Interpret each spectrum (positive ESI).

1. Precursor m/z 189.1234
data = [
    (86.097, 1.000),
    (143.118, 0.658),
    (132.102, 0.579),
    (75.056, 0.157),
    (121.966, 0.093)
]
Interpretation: Likely formula C8H16N2O3 ([M+H]+, ion C8H17N2O3+). Confidence 0.97. Eluted at 34 s.
Candidates for C8H16N2O3 [M+H]+, with the chance of each: Gly-Ile, CCC(C)C(NC(=O)CN)C(=O)O (8%); Gly-Leu, CC(C)CC(NC(=O)CN)C(=O)O (8%); something else (84%)
Annotated peaks: 143.118 C7H15N2O+ loss of CH2O2; 132.102 C6H14NO2+ loss of C2H3NO; 86.097 C5H12N+; 75.056 C2H7N2O+

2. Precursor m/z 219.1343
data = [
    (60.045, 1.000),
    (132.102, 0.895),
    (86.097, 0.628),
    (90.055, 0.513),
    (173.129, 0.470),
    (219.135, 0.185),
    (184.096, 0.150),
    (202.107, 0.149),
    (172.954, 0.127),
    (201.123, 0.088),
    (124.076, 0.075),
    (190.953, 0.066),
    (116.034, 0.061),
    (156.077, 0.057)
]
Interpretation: C9H18N2O4, [M+H]+: Serylleucine or an isomer (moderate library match). CC(C)CC(NC(=O)C(N)CO)C(=O)O. Eluted at 34 s.
Annotated peaks: 219.135 precursor; 202.107 C9H16NO4+ loss of NH3; 201.123 C9H17N2O3+ loss of H2O; 184.096 C9H14NO3+ loss of H2O + NH3; 173.129 C8H17N2O2+ loss of CH2O2; 132.102 C6H14NO2+ loss of C3H5NO2; 90.055 C3H8NO2+; 86.097 C5H12N+; 60.045 C2H6NO+

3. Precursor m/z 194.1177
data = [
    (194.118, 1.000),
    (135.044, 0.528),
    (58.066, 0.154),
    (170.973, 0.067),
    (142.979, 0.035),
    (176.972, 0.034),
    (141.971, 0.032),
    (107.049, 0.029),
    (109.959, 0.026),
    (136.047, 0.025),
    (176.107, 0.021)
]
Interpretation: Ion formula C11H16NO2+; adduct and structure open. Confidence 0.99. Eluted at 37 s.
Candidates, with the chance of each: 4-[2-(methylamino)propyl]benzoic acid, CNC(C)Cc1ccc(C(=O)O)cc1 as [M+H]+ (6%); 3,4-Methylenedioxy-N-methylamphetamine (MDMA), CNC(C)Cc1ccc2c(c1)OCO2 as [M+H]+ (6%); (4-carboxyphenyl)methyl-trimethylazanium, C[N+](C)(C)Cc1ccc(C(=O)O)cc1 as [M]+ (5%); something else (83%)
Annotated peaks: 194.118 precursor; 176.107 C11H14NO+ loss of H2O; 135.044 C8H7O2+ loss of C3H9N; 107.049 C7H7O+ loss of C4H9NO; 58.066 C3H8N+

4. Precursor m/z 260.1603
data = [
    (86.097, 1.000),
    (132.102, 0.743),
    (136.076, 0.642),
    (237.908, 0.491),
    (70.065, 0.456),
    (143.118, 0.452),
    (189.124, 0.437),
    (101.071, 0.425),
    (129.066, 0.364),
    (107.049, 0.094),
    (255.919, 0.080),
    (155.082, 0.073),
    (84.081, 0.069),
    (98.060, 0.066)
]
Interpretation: Likely formula C11H21N3O4 ([M+H]+, ion C11H22N3O4+). Confidence 0.95. Eluted at 44 s.
Candidates for C11H21N3O4 [M+H]+, with the chance of each: Ala-Gly-Ile, CCC(C)C(NC(=O)CNC(=O)C(C)N)C(=O)O (11%); Ala-Gly-Leu, CC(C)CC(NC(=O)CNC(=O)C(C)N)C(=O)O (3%); something else (86%)
Annotated peaks: 189.124 C8H17N2O3+ loss of C3H5NO; 155.082 C7H11N2O2+; 143.118 C7H15N2O+; 136.076 C8H10NO+; 132.102 C6H14NO2+; 129.066 C5H9N2O2+; 107.049 C7H7O+; 101.071 C4H9N2O+; 98.060 C5H8NO+; 86.097 C5H12N+; 84.081 C5H10N+; 70.065 C4H8N+

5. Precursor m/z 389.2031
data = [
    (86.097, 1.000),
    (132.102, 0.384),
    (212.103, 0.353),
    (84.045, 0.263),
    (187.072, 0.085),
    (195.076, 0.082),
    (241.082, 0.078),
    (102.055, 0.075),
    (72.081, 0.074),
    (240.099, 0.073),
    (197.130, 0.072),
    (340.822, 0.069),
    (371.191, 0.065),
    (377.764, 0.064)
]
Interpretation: Likely formula C16H28N4O7 ([M+H]+, ion C16H29N4O7+). Confidence 0.96. Eluted at 45 s.
Annotated peaks: 241.082 C10H13N2O5+; 240.099 C10H14N3O4+; 212.103 C9H14N3O3+; 195.076 C9H11N2O3+; 132.102 C6H14NO2+; 102.055 C4H8NO2+; 86.097 C5H12N+; 84.045 C4H6NO+; 72.081 C4H10N+

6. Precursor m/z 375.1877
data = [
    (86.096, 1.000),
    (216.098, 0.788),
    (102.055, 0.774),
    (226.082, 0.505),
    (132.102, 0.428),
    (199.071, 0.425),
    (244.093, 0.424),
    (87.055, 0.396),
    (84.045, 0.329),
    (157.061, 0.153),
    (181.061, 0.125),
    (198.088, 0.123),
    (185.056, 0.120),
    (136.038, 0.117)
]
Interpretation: Likely formula C15H26N4O7 ([M+H]+, ion C15H27N4O7+). Confidence 0.97. Eluted at 46 s.
Candidates for C15H26N4O7 [M+H]+, with the chance of each: Asn-Glu-Ile, CCC(C)C(NC(=O)C(CCC(=O)O)NC(=O)C(N)CC(N)=O)C(=O)O (7%); Asn-Glu-Leu, CC(C)CC(NC(=O)C(CCC(=O)O)NC(=O)C(N)CC(N)=O)C(=O)O (6%); something else (87%)
Annotated peaks: 244.093 C9H14N3O5+; 226.082 C9H12N3O4+; 216.098 C8H14N3O4+; 199.071 C8H11N2O4+; 198.088 C8H12N3O3+; 185.056 C7H9N2O4+; 181.061 C8H9N2O3+; 157.061 C6H9N2O3+; 132.102 C6H14NO2+; 102.055 C4H8NO2+; 87.055 C3H7N2O+; 86.096 C5H12N+; 84.045 C4H6NO+

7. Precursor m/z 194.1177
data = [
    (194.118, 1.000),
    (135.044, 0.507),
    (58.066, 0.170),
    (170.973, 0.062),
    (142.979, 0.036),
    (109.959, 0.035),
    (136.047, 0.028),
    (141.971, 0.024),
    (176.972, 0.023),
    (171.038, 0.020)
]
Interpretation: Ion formula C11H16NO2+; adduct and structure open. Confidence 0.99. Eluted at 47 s.
Candidates, with the chance of each: 4-[2-(methylamino)propyl]benzoic acid, CNC(C)Cc1ccc(C(=O)O)cc1 as [M+H]+ (6%); 3,4-Methylenedioxy-N-methylamphetamine (MDMA), CNC(C)Cc1ccc2c(c1)OCO2 as [M+H]+ (6%); (4-carboxyphenyl)methyl-trimethylazanium, C[N+](C)(C)Cc1ccc(C(=O)O)cc1 as [M]+ (5%); something else (83%)
Annotated peaks: 194.118 precursor; 135.044 C8H7O2+ loss of C3H9N; 58.066 C3H8N+

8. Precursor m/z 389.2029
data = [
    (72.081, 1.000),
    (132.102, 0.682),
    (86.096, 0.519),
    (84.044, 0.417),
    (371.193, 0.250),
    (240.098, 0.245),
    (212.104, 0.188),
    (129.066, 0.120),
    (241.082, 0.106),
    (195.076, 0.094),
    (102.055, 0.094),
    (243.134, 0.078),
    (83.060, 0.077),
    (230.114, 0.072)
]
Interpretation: Likely formula C16H28N4O7 ([M+H]+, ion C16H29N4O7+). Confidence 0.99. Eluted at 55 s.
Annotated peaks: 371.193 C16H27N4O6+ loss of H2O; 243.134 C11H19N2O4+; 241.082 C10H13N2O5+; 240.098 C10H14N3O4+; 230.114 C9H16N3O4+; 212.104 C11H16O4+•; 195.076 C9H11N2O3+; 132.102 C6H14NO2+; 129.066 C5H9N2O2+; 102.055 C4H8NO2+; 86.096 C5H12N+; 84.044 C4H6NO+; 83.060 C4H7N2+; 72.081 C4H10N+

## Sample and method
Sample origin: Mus musculus
MS platform: Q Exactive
Preparation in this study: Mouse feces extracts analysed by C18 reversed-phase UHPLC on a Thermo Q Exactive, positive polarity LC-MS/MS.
Genotype: wild type
Medium: high-fat diet
Material: feces
Data set: SEED - Fpr1
